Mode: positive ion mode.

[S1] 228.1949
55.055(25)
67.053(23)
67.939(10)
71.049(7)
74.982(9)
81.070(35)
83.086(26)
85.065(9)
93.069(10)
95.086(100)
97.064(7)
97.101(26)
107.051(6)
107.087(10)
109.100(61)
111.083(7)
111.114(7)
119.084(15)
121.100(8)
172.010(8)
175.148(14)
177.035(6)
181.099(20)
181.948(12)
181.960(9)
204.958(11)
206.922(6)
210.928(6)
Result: Ion formula C13H26NO2+; adduct and structure open. Retention time: 489 s.
Peak assignments: 175.148: C13H19+ (2 H2O + NH3 lost); 121.100: C9H13+; 109.100: C8H13+; 97.101: C7H13+; 97.064: C6H9O+; 95.086: C7H11+; 93.069: C7H9+; 85.065: C5H9O+; 83.086: C6H11+; 81.070: C6H9+; 71.049: C4H7O+; 67.053: C5H7+; 55.055: C4H7+

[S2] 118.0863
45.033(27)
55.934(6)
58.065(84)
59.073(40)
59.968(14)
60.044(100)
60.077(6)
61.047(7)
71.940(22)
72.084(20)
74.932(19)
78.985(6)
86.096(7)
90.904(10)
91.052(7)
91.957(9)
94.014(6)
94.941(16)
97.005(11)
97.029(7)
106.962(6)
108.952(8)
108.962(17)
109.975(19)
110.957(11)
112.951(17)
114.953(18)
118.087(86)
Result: Ion formula C5H12NO2+; adduct and structure open. Retention time: 524 s.
Peak assignments: 118.087: precursor; 60.044: C2H6NO+ (C3H6O lost); 58.065: C3H8N+ (C2H4O2 lost); 45.033: C2H5O+ (C3H7NO lost)

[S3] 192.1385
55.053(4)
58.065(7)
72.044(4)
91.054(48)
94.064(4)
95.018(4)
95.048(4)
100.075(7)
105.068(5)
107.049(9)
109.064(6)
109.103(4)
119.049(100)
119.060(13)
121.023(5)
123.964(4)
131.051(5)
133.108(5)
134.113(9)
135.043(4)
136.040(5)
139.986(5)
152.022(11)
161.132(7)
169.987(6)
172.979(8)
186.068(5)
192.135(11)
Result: Ion formula C12H18NO+; adduct and structure open. Class: Benzene and substituted derivatives. Retention time: 492 s.
Peak assignments: 119.049: C8H7O+ (C4H11N lost); 107.049: C7H7O+ (C5H11N lost); 100.075: C5H10NO+ (C7H8 lost); 91.054: C7H7+; 72.044: C3H6NO+; 58.065: C3H8N+

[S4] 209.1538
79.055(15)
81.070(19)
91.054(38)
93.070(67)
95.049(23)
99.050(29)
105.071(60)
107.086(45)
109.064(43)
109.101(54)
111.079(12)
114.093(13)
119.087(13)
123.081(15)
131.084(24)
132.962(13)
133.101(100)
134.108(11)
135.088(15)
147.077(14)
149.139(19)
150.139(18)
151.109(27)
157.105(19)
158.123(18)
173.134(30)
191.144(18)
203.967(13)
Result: Ion formula C13H21O2+; adduct and structure open. Retention time: 519 s.
Peak assignments: 191.144: C13H19O+ (H2O lost); 133.101: C10H13+ (C3H8O2 lost); 123.081: C8H11O+ (C5H10O lost); 119.087: C9H11+ (C4H10O2 lost); 109.101: C8H13+; 109.064: C7H9O+; 107.086: C8H11+; 95.049: C6H7O+; 93.070: C7H9+; 91.054: C7H7+; 81.070: C6H9+; 79.055: C6H7+

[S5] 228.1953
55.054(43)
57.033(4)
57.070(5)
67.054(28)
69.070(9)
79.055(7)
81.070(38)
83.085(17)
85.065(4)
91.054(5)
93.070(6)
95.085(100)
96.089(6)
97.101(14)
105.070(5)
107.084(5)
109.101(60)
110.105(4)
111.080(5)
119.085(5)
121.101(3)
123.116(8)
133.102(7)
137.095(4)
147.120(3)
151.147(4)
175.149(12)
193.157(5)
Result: Ion formula C13H26NO2+; adduct and structure open. Retention time: 493 s.
Peak assignments: 175.149: C13H19+ (2 H2O + NH3 lost); 151.147: C11H19+ (C2H7NO2 lost); 119.085: C9H11+; 111.080: C7H11O+; 109.101: C8H13+; 105.070: C8H9+; 97.101: C7H13+; 95.085: C7H11+; 93.070: C7H9+; 91.054: C7H7+; 83.085: C6H11+; 81.070: C6H9+; 79.055: C6H7+; 69.070: C5H9+; 67.054: C5H7+; 57.070: C4H9+; 55.054: C4H7+

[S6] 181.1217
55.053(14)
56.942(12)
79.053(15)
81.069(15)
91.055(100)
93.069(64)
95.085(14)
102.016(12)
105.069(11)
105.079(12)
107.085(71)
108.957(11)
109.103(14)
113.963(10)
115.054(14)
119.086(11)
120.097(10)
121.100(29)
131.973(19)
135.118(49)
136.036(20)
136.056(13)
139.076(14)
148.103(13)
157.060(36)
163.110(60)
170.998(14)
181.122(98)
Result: C11H17O2+; most likely C11H16O2 as [M+H]+. No structure assigned. Retention time: 503 s.
Structure candidates for C11H16O2 [M+H]+, most likely first: Dihydroactinidiolide, CC1(C)CCCC2(C)OC(=O)C=C12 0.13; none of these 0.87
Peak assignments: 181.122: precursor; 139.076: C8H11O2+ (C3H6 lost); 135.118: C10H15+ (CH2O2 lost); 121.100: C9H13+ (C2H4O2 lost); 119.086: C9H11+ (C2H6O2 lost); 115.054: C9H7+ (C2H10O2 lost); 107.085: C8H11+ (C3H6O2 lost); 95.085: C7H11+ (C4H6O2 lost); 93.069: C7H9+ (C4H8O2 lost); 91.055: C7H7+ (C4H10O2 lost); 81.069: C6H9+; 55.053: C4H7+

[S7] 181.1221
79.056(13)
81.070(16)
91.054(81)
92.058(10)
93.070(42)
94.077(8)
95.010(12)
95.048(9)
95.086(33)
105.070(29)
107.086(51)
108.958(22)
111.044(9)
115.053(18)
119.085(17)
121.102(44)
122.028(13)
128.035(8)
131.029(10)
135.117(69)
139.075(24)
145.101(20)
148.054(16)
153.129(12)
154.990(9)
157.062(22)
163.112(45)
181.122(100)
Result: C11H17O2+; most likely C11H16O2 as [M+H]+. No structure assigned. Retention time: 502 s.
Structure candidates for C11H16O2 [M+H]+, most likely first: Dihydroactinidiolide, CC1(C)CCCC2(C)OC(=O)C=C12 0.14; none of these 0.86
Peak assignments: 181.122: precursor; 163.112: C11H15O+ (H2O lost); 145.101: C11H13+ (2 H2O lost); 139.075: C8H11O2+ (C3H6 lost); 135.117: C10H15+ (CH2O2 lost); 121.102: C9H13+ (C2H4O2 lost); 119.085: C9H11+ (C2H6O2 lost); 111.044: C6H7O2+ (C5H10 lost); 107.086: C8H11+ (C3H6O2 lost); 105.070: C8H9+ (C3H8O2 lost); 95.086: C7H11+ (C4H6O2 lost); 95.048: C6H7O+ (C5H10O lost); 93.070: C7H9+ (C4H8O2 lost); 91.054: C7H7+ (C4H10O2 lost); 81.070: C6H9+

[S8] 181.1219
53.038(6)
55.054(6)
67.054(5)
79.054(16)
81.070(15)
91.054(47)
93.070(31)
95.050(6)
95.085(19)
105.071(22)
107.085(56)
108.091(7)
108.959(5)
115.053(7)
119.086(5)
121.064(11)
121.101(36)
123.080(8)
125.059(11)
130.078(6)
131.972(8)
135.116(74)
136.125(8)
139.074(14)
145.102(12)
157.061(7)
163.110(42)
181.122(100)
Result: C11H17O2+; most likely C11H16O2 as [M+H]+. No structure assigned. Retention time: 491 s.
Structure candidates for C11H16O2 [M+H]+, most likely first: Dihydroactinidiolide, CC1(C)CCCC2(C)OC(=O)C=C12 0.14; none of these 0.86
Peak assignments: 181.122: precursor; 145.102: C11H13+ (2 H2O lost); 139.074: C8H11O2+ (C3H6 lost); 135.116: C10H15+ (CH2O2 lost); 125.059: C7H9O2+ (C4H8 lost); 123.080: C8H11O+ (C3H6O lost); 121.101: C9H13+ (C2H4O2 lost); 119.086: C9H11+ (C2H6O2 lost); 115.053: C9H7+ (C2H10O2 lost); 107.085: C8H11+ (C3H6O2 lost); 95.085: C7H11+ (C4H6O2 lost); 95.050: C6H7O+ (C5H10O lost); 93.070: C7H9+ (C4H8O2 lost); 91.054: C7H7+ (C4H10O2 lost); 81.070: C6H9+; 79.054: C6H7+; 67.054: C5H7+; 55.054: C4H7+; 53.038: C4H5+

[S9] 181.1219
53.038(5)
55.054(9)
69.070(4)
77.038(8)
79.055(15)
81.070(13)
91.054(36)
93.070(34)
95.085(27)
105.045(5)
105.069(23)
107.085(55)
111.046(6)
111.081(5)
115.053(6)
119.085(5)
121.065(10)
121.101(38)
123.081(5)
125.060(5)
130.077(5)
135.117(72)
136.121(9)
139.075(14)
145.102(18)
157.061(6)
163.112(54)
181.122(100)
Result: [M+H]+, C11H16O2, CC1(C)CCCC2(C)OC(=O)C=C12, Dihydroactinidiolide [level 2] Stereochemistry is not determined. Retention time: 490 s.
Peak assignments: 181.122: precursor; 163.112: C11H15O+ (H2O lost); 145.102: C11H13+ (2 H2O lost); 139.075: C8H11O2+ (C3H6 lost); 135.117: C10H15+ (CH2O2 lost); 125.060: C7H9O2+ (C4H8 lost); 123.081: C8H11O+ (C3H6O lost); 121.101: C9H13+ (C2H4O2 lost); 121.065: C8H9O+ (C3H8O lost); 119.085: C9H11+ (C2H6O2 lost); 107.085: C8H11+ (C3H6O2 lost); 105.069: C8H9+ (C3H8O2 lost); 95.085: C7H11+ (C4H6O2 lost); 93.070: C7H9+ (C4H8O2 lost); 91.054: C7H7+ (C4H10O2 lost); 81.070: C6H9+; 79.055: C6H7+; 77.038: C6H5+; 69.070: C5H9+; 55.054: C4H7+; 53.038: C4H5+

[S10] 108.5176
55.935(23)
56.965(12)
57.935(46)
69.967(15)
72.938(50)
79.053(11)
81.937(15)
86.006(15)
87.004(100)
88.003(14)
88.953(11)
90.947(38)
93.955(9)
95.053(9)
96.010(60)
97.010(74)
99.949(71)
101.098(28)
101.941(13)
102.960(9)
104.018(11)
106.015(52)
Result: No confident match or formula. Retention time: 536 s.

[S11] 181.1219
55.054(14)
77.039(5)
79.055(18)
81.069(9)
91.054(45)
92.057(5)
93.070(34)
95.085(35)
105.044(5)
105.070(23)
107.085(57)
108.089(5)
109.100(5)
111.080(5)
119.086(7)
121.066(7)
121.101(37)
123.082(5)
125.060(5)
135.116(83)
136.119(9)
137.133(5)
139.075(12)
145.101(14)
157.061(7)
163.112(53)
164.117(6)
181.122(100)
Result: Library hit: Dihydroactinidiolide; C11H16O2; [M+H]+; CC1(C)CCCC2(C)OC(=O)C=C12. (Benzofurans). Retention time: 489 s.
Peak assignments: 181.122: precursor; 163.112: C11H15O+ (H2O lost); 145.101: C11H13+ (2 H2O lost); 139.075: C8H11O2+ (C3H6 lost); 137.133: C10H17+ (CO2 lost); 135.116: C10H15+ (CH2O2 lost); 125.060: C7H9O2+ (C4H8 lost); 121.101: C9H13+ (C2H4O2 lost); 121.066: C8H9O+ (C3H8O lost); 119.086: C9H11+ (C2H6O2 lost); 107.085: C8H11+ (C3H6O2 lost); 105.070: C8H9+ (C3H8O2 lost); 95.085: C7H11+ (C4H6O2 lost); 93.070: C7H9+ (C4H8O2 lost); 91.054: C7H7+ (C4H10O2 lost); 81.069: C6H9+; 79.055: C6H7+; 77.039: C6H5+; 55.054: C4H7+

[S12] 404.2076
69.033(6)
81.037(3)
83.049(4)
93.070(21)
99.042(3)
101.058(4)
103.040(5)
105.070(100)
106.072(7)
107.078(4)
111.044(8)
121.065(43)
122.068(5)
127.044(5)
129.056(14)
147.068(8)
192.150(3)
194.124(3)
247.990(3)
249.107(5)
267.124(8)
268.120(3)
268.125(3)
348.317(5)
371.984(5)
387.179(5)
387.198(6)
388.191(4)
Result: C22H30NO6+; most likely C22H26O6 as [M+NH4]+. No structure assigned. Retention time: 522 s.
Structure candidates for C22H26O6 [M+NH4]+, most likely first: Cc1ccc(C2OC3COC(c4ccc(C)cc4)OC3C(C(O)CO)O2)cc1 0.47; Cc1ccc(C2OCC(C(O)C(O)C3COC(c4ccc(C)cc4)O3)O2)cc1 0.09; Cc1ccccc1C1OC2COC(c3ccccc3C)OC2C(C(O)CO)O1 0.04; Cc1ccc(C2OCC(C3OC(c4ccc(C)cc4)OC3C(O)CO)O2)cc1 0.03; none of these 0.37
Peak assignments: 387.179: C22H27O6+ (NH3 lost); 121.065: C8H9O+; 111.044: C6H7O2+; 105.070: C8H9+; 103.040: C4H7O3+; 93.070: C7H9+; 83.049: C5H7O+; 69.033: C4H5O+

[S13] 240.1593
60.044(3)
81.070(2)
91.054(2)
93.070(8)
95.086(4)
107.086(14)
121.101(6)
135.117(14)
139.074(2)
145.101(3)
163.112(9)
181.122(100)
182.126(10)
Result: Ion formula C13H22NO3+; adduct and structure open. Retention time: 480 s.
Peak assignments: 181.122: C11H17O2+ (C2H5NO lost); 163.112: C11H15O+ (C2H7NO2 lost); 135.117: C10H15+; 121.101: C9H13+; 107.086: C8H11+; 95.086: C7H11+; 93.070: C7H9+

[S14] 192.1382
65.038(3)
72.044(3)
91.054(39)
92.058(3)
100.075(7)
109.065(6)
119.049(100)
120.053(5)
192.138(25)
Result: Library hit: DEET; C12H17NO; [M+H]+; CCN(CC)C(=O)c1cccc(C)c1. Compound class: Benzene and substituted derivatives. Retention time: 482 s.
Peak assignments: 192.138: precursor; 119.049: C8H7O+ (C4H11N lost); 109.065: C7H9O+ (C5H9N lost); 100.075: C5H10NO+ (C7H8 lost); 91.054: C7H7+; 72.044: C3H6NO+

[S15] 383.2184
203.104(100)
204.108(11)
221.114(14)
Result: Ion formula C22H32NaO4+; adduct and structure open. Retention time: 482 s.
Peak assignments: 221.114: C11H18NaO3+; 203.104: C11H16NaO2+

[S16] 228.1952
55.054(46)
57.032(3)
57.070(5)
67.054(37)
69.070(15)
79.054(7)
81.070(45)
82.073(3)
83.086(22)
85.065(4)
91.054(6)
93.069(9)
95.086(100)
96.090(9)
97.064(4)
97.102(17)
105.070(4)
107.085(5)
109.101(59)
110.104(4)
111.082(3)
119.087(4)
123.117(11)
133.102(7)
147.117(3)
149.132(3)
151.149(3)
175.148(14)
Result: Ion formula C13H26NO2+; adduct and structure open. Retention time: 495 s.
Peak assignments: 175.148: C13H19+ (2 H2O + NH3 lost); 133.102: C10H13+ (C3H13NO2 lost); 123.117: C9H15+; 109.101: C8H13+; 107.085: C8H11+; 97.102: C7H13+; 97.064: C6H9O+; 95.086: C7H11+; 93.069: C7H9+; 91.054: C7H7+; 85.065: C5H9O+; 83.086: C6H11+; 81.070: C6H9+; 79.054: C6H7+; 69.070: C5H9+; 67.054: C5H7+; 57.070: C4H9+; 55.054: C4H7+

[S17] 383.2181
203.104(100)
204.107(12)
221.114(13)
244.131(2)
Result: Ion formula C22H32NaO4+; adduct and structure open. Retention time: 480 s.
Peak assignments: 221.114: C11H18NaO3+; 203.104: C11H16NaO2+

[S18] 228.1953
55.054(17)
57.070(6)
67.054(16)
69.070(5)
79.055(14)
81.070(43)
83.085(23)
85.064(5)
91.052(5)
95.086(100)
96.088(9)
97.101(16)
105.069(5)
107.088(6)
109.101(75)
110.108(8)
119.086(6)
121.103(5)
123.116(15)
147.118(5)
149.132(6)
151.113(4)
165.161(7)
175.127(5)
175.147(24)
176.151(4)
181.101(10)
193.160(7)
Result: Ion formula C13H26NO2+; adduct and structure open. Class: Fatty Acyls. Retention time: 490 s.
Peak assignments: 193.160: C13H21O+ (H2O + NH3 lost); 149.132: C11H17+ (C2H9NO2 lost); 147.118: C11H15+ (C2H11NO2 lost); 123.116: C9H15+; 119.086: C9H11+; 109.101: C8H13+; 97.101: C7H13+; 95.086: C7H11+; 85.064: C5H9O+; 83.085: C6H11+; 81.070: C6H9+; 79.055: C6H7+; 69.070: C5H9+; 67.054: C5H7+; 57.070: C4H9+; 55.054: C4H7+

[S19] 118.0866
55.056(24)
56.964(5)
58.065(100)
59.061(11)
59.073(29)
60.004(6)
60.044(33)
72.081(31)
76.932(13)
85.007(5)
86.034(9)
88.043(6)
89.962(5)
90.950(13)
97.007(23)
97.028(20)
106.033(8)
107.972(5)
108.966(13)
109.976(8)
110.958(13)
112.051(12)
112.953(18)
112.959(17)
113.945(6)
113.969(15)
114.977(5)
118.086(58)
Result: Ion formula C5H12NO2+; adduct and structure open. Class: Carboxylic acids and derivatives. Retention time: 524 s.
Peak assignments: 118.086: precursor; 72.081: C4H10N+ (CH2O2 lost); 60.044: C2H6NO+ (C3H6O lost); 58.065: C3H8N+ (C2H4O2 lost)

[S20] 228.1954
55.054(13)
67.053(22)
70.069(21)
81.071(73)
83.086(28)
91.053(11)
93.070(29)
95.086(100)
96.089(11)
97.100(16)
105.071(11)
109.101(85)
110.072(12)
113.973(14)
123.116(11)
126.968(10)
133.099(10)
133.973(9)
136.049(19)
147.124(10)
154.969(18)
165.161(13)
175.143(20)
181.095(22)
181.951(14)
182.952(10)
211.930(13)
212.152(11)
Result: Ion formula C13H26NO2+; adduct and structure open. Retention time: 505 s.
Peak assignments: 123.116: C9H15+; 109.101: C8H13+; 105.071: C8H9+; 95.086: C7H11+; 93.070: C7H9+; 91.053: C7H7+; 83.086: C6H11+; 67.053: C5H7+; 55.054: C4H7+

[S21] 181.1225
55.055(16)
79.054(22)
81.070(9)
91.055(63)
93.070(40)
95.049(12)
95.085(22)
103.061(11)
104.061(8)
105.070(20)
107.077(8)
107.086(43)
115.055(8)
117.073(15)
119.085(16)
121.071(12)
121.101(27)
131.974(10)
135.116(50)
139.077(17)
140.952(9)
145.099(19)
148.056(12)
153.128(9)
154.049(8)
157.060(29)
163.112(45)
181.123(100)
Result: C11H17O2+; most likely C11H16O2 as [M+H]+. No structure assigned. Retention time: 501 s.
Structure candidates for C11H16O2 [M+H]+, most likely first: Dihydroactinidiolide, CC1(C)CCCC2(C)OC(=O)C=C12 0.13; none of these 0.87
Peak assignments: 181.123: precursor; 163.112: C11H15O+ (H2O lost); 153.128: C10H17O+ (CO lost); 135.116: C10H15+ (CH2O2 lost); 121.101: C9H13+ (C2H4O2 lost); 119.085: C9H11+ (C2H6O2 lost); 115.055: C9H7+ (C2H10O2 lost); 107.086: C8H11+ (C3H6O2 lost); 105.070: C8H9+ (C3H8O2 lost); 104.061: C8H8+•; 95.085: C7H11+ (C4H6O2 lost); 95.049: C6H7O+ (C5H10O lost); 93.070: C7H9+ (C4H8O2 lost); 91.055: C7H7+ (C4H10O2 lost); 81.070: C6H9+; 79.054: C6H7+; 55.055: C4H7+

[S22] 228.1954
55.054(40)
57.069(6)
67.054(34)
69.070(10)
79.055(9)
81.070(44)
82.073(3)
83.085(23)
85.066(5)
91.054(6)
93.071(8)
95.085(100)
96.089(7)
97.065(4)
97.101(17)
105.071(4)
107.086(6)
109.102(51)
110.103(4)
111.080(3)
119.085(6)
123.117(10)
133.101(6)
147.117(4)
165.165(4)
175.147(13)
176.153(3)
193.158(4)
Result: Ion formula C13H26NO2+; adduct and structure open. Retention time: 494 s.
Peak assignments: 193.158: C13H21O+ (H2O + NH3 lost); 175.147: C13H19+ (2 H2O + NH3 lost); 133.101: C10H13+ (C3H13NO2 lost); 123.117: C9H15+; 119.085: C9H11+; 109.102: C8H13+; 107.086: C8H11+; 97.101: C7H13+; 97.065: C6H9O+; 95.085: C7H11+; 93.071: C7H9+; 91.054: C7H7+; 83.085: C6H11+; 81.070: C6H9+; 79.055: C6H7+; 69.070: C5H9+; 67.054: C5H7+; 57.069: C4H9+; 55.054: C4H7+

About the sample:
Organism or sample type: Dictyotales
Instrument: UHPLC-ESI-MS qTof
Preparation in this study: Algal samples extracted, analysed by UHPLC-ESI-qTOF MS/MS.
Project: Dictyotales metabolomes and phylogeny project
Tags: Dictyotales, Biogeography, Chemotaxonomy, Phylogeny
